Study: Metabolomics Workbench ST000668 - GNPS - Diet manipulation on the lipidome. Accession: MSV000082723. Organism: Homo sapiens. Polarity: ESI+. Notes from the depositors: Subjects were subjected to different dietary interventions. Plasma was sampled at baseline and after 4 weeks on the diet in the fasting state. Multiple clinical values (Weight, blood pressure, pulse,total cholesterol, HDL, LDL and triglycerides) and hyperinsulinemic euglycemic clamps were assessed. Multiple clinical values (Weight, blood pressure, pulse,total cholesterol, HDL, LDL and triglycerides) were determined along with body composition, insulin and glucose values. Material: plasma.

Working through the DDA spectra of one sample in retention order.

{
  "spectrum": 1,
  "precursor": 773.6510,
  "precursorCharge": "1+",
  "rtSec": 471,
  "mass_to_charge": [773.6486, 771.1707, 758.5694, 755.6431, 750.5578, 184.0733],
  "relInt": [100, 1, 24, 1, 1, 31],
  "ann": ["precursor", "", "", "", "", "C5H15NO4P+"]
}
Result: sphingomyelin; SM 39:1;O2; C44H89N2O6P; [M+H]+.

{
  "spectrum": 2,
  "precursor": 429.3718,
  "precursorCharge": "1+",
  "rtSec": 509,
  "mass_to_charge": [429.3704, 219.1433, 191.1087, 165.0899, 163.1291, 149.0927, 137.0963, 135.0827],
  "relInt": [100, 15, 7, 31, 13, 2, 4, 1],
  "ann": ["precursor", "", "", "C10H13O2+", "", "", "C9H13O+", ""]
}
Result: Composition C29H49O2+; not identified further.

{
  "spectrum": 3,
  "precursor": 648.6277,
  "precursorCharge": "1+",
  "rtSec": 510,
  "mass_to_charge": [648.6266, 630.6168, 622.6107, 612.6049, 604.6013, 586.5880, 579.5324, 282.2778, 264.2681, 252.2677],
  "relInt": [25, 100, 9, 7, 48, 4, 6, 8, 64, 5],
  "ann": ["precursor", "C42H80NO2+ loss of H2O", "C40H80NO3+ loss of C2H2", "C42H78NO+ loss of 2 H2O", "C40H78NO2+ loss of C2H4O", "C40H76NO+ loss of C2H6O2", "", "C18H36NO+", "C18H34N+", "C17H34N+"]
}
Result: [M+H]+ of Cer 18:1;O2/24:1, C42H81NO3 (rule-based lipid annotation). Double-bond positions are not determined.

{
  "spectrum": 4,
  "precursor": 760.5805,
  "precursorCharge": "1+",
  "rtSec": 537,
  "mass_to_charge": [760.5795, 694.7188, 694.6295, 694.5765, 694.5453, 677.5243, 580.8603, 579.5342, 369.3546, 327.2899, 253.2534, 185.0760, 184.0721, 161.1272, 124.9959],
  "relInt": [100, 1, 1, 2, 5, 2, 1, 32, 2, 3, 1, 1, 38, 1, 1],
  "ann": ["precursor", "", "", "C38H81NO7P+ loss of C4H2O", "", "C41H74O5P+ loss of CH9NO3", "", "C37H71O4+", "", "C20H39O3+", "", "", "C5H15NO4P+", "", ""]
}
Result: phosphatidylcholine; PC 34:1; C42H82NO8P; [M+H]+.

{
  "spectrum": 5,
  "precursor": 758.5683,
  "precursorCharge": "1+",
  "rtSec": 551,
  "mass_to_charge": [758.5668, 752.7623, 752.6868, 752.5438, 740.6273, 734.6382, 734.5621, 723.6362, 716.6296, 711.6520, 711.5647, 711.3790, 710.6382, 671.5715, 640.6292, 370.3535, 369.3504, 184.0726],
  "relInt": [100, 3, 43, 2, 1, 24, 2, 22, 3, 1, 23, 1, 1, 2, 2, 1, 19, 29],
  "ann": ["precursor", "", "", "", "", "", "", "", "", "", "", "", "", "", "", "", "C27H45+", "C5H15NO4P+"]
}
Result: phosphatidylcholine; PC 34:2; C42H80NO8P; [M+H]+. Sum composition; the individual chains are not resolved.

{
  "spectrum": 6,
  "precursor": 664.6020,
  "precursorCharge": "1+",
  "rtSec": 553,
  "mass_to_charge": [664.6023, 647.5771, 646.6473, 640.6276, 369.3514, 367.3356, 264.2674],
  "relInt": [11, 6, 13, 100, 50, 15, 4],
  "ann": ["precursor", "C45H75O2+ loss of NH3", "", "", "C27H45+", "C27H43+", ""]
}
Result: CE 18:3, C45H74O2, [M+NH4]+; cholesteryl ester by its class-specific fragments. The chain is known only by its carbons and double bonds.

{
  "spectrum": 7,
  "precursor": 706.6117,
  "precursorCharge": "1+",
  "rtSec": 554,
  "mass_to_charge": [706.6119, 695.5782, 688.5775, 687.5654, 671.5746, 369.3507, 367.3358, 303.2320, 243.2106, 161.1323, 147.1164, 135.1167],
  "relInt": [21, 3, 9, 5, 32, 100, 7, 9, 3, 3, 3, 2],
  "ann": ["precursor", "", "", "", "C47H75O2+ loss of H2O + NH3", "C27H45+", "C27H43+", "C20H31O2+", "", "", "", ""]
}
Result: Lipid CE 20:4;O (C47H76O3, [M+NH4]+); chains and positions are not fixed.

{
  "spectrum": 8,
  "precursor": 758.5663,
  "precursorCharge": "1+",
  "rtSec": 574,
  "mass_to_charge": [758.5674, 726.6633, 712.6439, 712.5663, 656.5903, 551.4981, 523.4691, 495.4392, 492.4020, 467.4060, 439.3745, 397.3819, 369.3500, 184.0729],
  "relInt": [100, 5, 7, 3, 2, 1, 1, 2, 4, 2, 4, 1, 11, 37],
  "ann": ["precursor", "", "", "C41H79NO6P+ loss of CH2O2", "", "", "", "C31H59O4+", "C30H54NO4+", "C29H55O4+", "", "", "C27H45+", "C5H15NO4P+"]
}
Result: [M+H]+ of PC 34:2, C42H80NO8P (rule-based lipid annotation).

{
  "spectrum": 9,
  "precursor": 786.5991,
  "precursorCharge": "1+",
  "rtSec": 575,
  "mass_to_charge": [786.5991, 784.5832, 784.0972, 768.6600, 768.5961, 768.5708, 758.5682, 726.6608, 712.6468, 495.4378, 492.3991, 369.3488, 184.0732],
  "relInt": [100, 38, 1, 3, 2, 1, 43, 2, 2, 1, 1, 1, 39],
  "ann": ["precursor", "", "", "", "", "", "C42H81NO8P+ loss of C2H4", "", "", "", "", "", "C5H15NO4P+"]
}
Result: phosphatidylcholine; PC 36:2; C44H84NO8P; [M+H]+.

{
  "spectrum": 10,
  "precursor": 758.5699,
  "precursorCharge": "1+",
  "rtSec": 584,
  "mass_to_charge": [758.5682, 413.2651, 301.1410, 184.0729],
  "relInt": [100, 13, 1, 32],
  "ann": ["precursor", "C19H42O7P+", "", "C5H15NO4P+"]
}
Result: Likely formula C42H80NO8P ([M+H]+, ion C42H81NO8P+). Class: Glycerophospholipids.

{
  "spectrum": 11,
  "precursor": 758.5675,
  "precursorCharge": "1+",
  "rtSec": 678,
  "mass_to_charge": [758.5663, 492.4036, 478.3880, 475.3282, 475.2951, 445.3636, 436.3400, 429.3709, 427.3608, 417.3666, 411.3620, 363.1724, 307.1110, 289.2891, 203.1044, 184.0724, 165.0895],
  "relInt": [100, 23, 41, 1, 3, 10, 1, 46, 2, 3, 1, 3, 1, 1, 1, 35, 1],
  "ann": ["precursor", "C30H54NO4+", "C29H52NO4+", "", "", "", "", "C29H49O2+", "", "", "", "", "", "", "", "C5H15NO4P+", ""]
}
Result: phosphatidylcholine; PC 34:2; C42H80NO8P; [M+H]+. Sum composition; the individual chains are not resolved.
